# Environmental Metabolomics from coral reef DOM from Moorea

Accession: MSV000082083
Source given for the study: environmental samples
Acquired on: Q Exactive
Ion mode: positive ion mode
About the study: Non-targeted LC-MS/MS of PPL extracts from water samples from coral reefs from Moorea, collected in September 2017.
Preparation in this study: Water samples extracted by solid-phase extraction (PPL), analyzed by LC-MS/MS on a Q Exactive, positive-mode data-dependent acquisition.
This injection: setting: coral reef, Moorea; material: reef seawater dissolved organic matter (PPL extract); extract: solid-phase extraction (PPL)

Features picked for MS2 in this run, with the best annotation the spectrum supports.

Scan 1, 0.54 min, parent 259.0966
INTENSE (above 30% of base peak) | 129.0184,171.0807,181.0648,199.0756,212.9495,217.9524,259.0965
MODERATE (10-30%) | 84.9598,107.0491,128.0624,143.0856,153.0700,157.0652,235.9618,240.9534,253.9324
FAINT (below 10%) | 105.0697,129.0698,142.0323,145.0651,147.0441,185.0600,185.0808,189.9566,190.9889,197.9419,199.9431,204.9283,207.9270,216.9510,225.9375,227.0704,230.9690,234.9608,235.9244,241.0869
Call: The ion is C15H15O4+.
Annotated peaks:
- 259.0965: C15H15O4+ (precursor)
- 227.0704: C14H11O3+
- 199.0756: C13H11O2+
- 185.0600: C12H9O2+
- 181.0648: C13H9O+
- 171.0807: C12H11O+
- 157.0652: C11H9O+
- 153.0700: C12H9+
- 147.0441: C9H7O2+
- 145.0651: C10H9O+
- 143.0856: C11H11+
- 129.0698: C10H9+
- 129.0184: C5H5O4+
- 128.0624: C10H8+•
- 107.0491: C7H7O+

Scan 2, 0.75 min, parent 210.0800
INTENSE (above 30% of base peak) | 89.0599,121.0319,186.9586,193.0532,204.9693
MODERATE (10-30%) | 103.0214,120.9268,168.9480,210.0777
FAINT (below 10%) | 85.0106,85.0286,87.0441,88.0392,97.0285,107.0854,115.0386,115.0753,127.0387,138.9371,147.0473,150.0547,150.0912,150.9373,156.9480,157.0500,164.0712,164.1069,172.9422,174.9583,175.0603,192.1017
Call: The ion is C7H16NO4S+. Likely class: Carboxylic acids and derivatives.
Annotated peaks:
- 210.0777: C7H16NO4S+ (precursor)
- 193.0532: C7H13O4S+
- 121.0319: C4H9O2S+
- 103.0214: C4H7OS+
- 97.0285: C5H5O2+
- 89.0599: C4H9O2+
- 85.0286: C4H5O2+
- 85.0106: C4H5S+

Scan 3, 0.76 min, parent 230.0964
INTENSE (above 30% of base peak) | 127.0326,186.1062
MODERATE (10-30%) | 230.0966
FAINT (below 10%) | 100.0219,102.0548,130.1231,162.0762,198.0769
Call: C9H15N3O2S, seen as [M+H]+. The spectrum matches Ergothioneine, C[N+](C)(C)C(Cc1c[nH]c(=S)[nH]1)C(=O)[O-] (MSI level 2).
Annotated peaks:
- 230.0966: C9H16N3O2S+ (precursor)
- 186.1062: C8H16N3S+
- 127.0326: C5H7N2S+
- 100.0219: C4H6NS+

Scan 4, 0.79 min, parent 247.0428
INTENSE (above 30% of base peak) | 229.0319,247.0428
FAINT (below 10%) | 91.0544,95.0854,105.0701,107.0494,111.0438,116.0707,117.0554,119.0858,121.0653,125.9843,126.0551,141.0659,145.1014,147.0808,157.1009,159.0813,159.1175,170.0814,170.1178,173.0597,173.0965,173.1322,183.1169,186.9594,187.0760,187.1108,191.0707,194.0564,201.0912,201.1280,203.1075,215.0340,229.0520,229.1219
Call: Ion C7H12NaO8+, likely [M+Na]+ of C7H12O8; structure open. This ion alone may not settle the call.
Annotated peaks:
- 247.0428: C7H12NaO8+ (precursor)
- 229.0319: C7H10NaO7+
- 111.0438: C6H7O2+

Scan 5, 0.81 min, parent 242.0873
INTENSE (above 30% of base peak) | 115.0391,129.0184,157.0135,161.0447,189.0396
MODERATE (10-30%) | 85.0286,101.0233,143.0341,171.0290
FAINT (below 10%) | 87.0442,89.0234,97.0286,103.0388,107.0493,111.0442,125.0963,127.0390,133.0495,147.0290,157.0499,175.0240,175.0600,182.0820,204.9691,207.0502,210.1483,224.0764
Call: Ion C7H16NO8+, likely [M+NH4]+ of C7H12O8; structure open.
Annotated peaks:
- 207.0502: C7H11O7+
- 189.0396: C7H9O6+
- 171.0290: C7H7O5+
- 161.0447: C6H9O5+
- 157.0135: C6H5O5+
- 143.0341: C6H7O4+
- 133.0495: C5H9O4+
- 129.0184: C5H5O4+
- 115.0391: C5H7O3+
- 101.0233: C4H5O3+
- 97.0286: C5H5O2+
- 89.0234: C3H5O3+
- 87.0442: C4H7O2+
- 85.0286: C4H5O2+
Ranked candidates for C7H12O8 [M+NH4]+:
- 2,3,5-trihydroxy-4-methoxyhexanedioic acid, COC(C(O)C(=O)O)C(O)C(O)C(=O)O, p=7%
- 3,4,5,6-tetrahydroxy-4-methoxyoxane-2-carboxylic acid, COC1(O)C(O)C(O)OC(C(=O)O)C1O, p=4%
- 3,4,5,6-tetrahydroxy-3-methoxyoxane-2-carboxylic acid, COC1(O)C(C(=O)O)OC(O)C(O)C1O, p=4%
- 2,3,4-trihydroxy-5-methoxyhexanedioic acid, COC(C(=O)O)C(O)C(O)C(O)C(=O)O (in silico), p=3%
- not listed, p=82%
